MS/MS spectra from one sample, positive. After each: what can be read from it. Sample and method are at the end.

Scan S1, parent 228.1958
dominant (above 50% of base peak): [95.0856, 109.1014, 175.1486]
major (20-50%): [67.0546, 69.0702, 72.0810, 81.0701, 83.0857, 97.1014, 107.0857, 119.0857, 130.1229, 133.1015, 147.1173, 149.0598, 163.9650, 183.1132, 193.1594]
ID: The ion is C13H26NO2+. Estimated probability 0.99. tR 272 s.
Annotated peaks: 67.0546 C5H7+ (C8H19NO2 lost) | 69.0702 C5H9+ (C8H17NO2 lost) | 81.0701 C6H9+ (C7H17NO2 lost) | 83.0857 C6H11+ (C7H15NO2 lost) | 95.0856 C7H11+ (C6H15NO2 lost) | 97.1014 C7H13+ (C6H13NO2 lost) | 107.0857 C8H11+ (C5H15NO2 lost) | 109.1014 C8H13+ (C5H13NO2 lost) | 119.0857 C9H11+ (C4H15NO2 lost) | 133.1015 C10H13+ (C3H13NO2 lost) | 147.1173 C11H15+ (C2H11NO2 lost) | 175.1486 C13H19+ (2 H2O + NH3 lost) | 193.1594 C13H21O+ (H2O + NH3 lost)

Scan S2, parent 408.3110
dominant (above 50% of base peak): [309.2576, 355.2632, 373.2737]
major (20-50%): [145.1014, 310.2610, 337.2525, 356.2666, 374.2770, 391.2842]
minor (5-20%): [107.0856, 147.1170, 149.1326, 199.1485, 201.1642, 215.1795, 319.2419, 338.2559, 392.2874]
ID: Tentative: 12-Ketolithocholic acid (C24H38O4, [M+NH4]+), C(CC(=O)O)C(C)C1CCC2C3CCC4CC(O)CCC4(C)C3CC(=O)C12C, or a close isomer. Compound class: Lipids and lipid-like molecules > Steroids and steroid derivatives. tR 280 s.
Annotated peaks: 107.0856 C8H11+ | 145.1014 C11H13+ | 147.1170 C11H15+ | 149.1326 C11H17+ | 199.1485 C15H19+ | 201.1642 C15H21+ | 215.1795 C16H23+ (C8H19NO4 lost) | 309.2576 C23H33+ (CH9NO4 lost) | 337.2525 C24H33O+ (H9NO3 lost) | 355.2632 C24H35O2+ (2 H2O + NH3 lost) | 373.2737 C24H37O3+ (H2O + NH3 lost) | 391.2842 C24H39O4+ (NH3 lost)

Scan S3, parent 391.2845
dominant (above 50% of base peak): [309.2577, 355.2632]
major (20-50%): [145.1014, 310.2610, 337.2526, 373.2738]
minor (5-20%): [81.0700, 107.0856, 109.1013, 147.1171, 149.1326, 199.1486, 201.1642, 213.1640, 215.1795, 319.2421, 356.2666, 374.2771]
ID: Neutral formula C24H38O4 ([M+H]+); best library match 12-Ketolithocholic acid, SMILES CC(CCC(=O)O)C1CCC2C3CCC4CC(O)CCC4(C)C3CC(=O)C12C. A positional isomer or stereoisomer could give the same spectrum. Class: Steroids and steroid derivatives. Possibly an in-source product of S2. tR 280 s.
Annotated peaks: 81.0700 C6H9+ | 107.0856 C8H11+ | 109.1013 C8H13+ | 145.1014 C11H13+ | 147.1171 C11H15+ | 149.1326 C11H17+ | 199.1486 C15H19+ (C9H20O4 lost) | 201.1642 C15H21+ (C9H18O4 lost) | 213.1640 C16H21+ (C8H18O4 lost) | 215.1795 C16H23+ (C8H16O4 lost) | 309.2577 C23H33+ (CH6O4 lost) | 319.2421 C24H31+ (H8O4 lost) | 337.2526 C24H33O+ (3 H2O lost) | 355.2632 C24H35O2+ (2 H2O lost) | 373.2738 C24H37O3+ (H2O lost)

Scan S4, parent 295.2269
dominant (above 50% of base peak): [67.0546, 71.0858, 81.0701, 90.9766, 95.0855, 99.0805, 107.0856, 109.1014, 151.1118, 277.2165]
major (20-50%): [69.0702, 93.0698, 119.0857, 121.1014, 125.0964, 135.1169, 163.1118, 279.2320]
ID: Likely formula C18H30O3 ([M+H]+, ion C18H31O3+). Estimated probability 0.81. tR 284 s.
Annotated peaks: 67.0546 C5H7+ | 69.0702 C5H9+ | 71.0858 C5H11+ | 81.0701 C6H9+ | 93.0698 C7H9+ | 95.0855 C7H11+ | 99.0805 C6H11O+ (C12H20O2 lost) | 107.0856 C8H11+ (C10H20O3 lost) | 109.1014 C8H13+ (C10H18O3 lost) | 119.0857 C9H11+ (C9H20O3 lost) | 121.1014 C9H13+ (C9H18O3 lost) | 125.0964 C8H13O+ (C10H18O2 lost) | 135.1169 C10H15+ (C8H16O3 lost) | 151.1118 C10H15O+ (C8H16O2 lost) | 163.1118 C11H15O+ (C7H16O2 lost) | 277.2165 C18H29O2+ (H2O lost)

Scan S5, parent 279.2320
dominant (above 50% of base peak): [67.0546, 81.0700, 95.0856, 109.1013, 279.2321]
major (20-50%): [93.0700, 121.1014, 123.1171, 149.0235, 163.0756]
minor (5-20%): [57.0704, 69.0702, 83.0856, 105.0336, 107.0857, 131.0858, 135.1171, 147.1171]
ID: The ion is C18H31O2+. Class: Fatty Acyls. Estimated probability 1.00. tR 285 s.
Annotated peaks: 57.0704 C4H9+ | 67.0546 C5H7+ | 69.0702 C5H9+ | 81.0700 C6H9+ (C12H22O2 lost) | 83.0856 C6H11+ (C12H20O2 lost) | 93.0700 C7H9+ (C11H22O2 lost) | 95.0856 C7H11+ (C11H20O2 lost) | 105.0336 C7H5O+ (C11H26O lost) | 107.0857 C8H11+ (C10H20O2 lost) | 109.1013 C8H13+ (C10H18O2 lost) | 121.1014 C9H13+ (C9H18O2 lost) | 123.1171 C9H15+ (C9H16O2 lost) | 131.0858 C10H11+ (C8H20O2 lost) | 135.1171 C10H15+ (C8H16O2 lost) | 147.1171 C11H15+ (C7H16O2 lost) | 279.2321 C18H31O2+ precursor

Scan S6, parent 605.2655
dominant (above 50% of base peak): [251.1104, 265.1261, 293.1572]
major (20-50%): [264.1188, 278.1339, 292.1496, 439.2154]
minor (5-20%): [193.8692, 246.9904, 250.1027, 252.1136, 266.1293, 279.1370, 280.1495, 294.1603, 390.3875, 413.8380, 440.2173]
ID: No confident match or formula. tR 308 s.

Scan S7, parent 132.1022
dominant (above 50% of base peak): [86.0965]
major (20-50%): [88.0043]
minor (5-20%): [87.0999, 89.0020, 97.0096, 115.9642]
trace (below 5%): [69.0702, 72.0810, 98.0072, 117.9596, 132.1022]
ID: Likely formula C6H13NO2 ([M+H]+, ion C6H14NO2+). Class: Carboxylic acids and derivatives. Estimated probability 0.99. tR 326 s.
Ranked candidates for C6H13NO2 [M+H]+: Leucine, CC(C)CC(N)C(=O)O: 13% | Isoleucine, CCC(C)C(N)C(=O)O: 6% | Norleucine, CCCCC(N)C(=O)O: 4% | none of these: 77%
Annotated peaks: 72.0810 C4H10N+ (C2H4O2 lost) | 86.0965 C5H12N+ (CH2O2 lost) | 132.1022 C6H14NO2+ precursor

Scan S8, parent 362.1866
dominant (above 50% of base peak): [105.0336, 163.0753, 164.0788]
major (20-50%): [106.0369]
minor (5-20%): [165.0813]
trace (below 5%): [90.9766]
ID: Unknown. tR 339 s.

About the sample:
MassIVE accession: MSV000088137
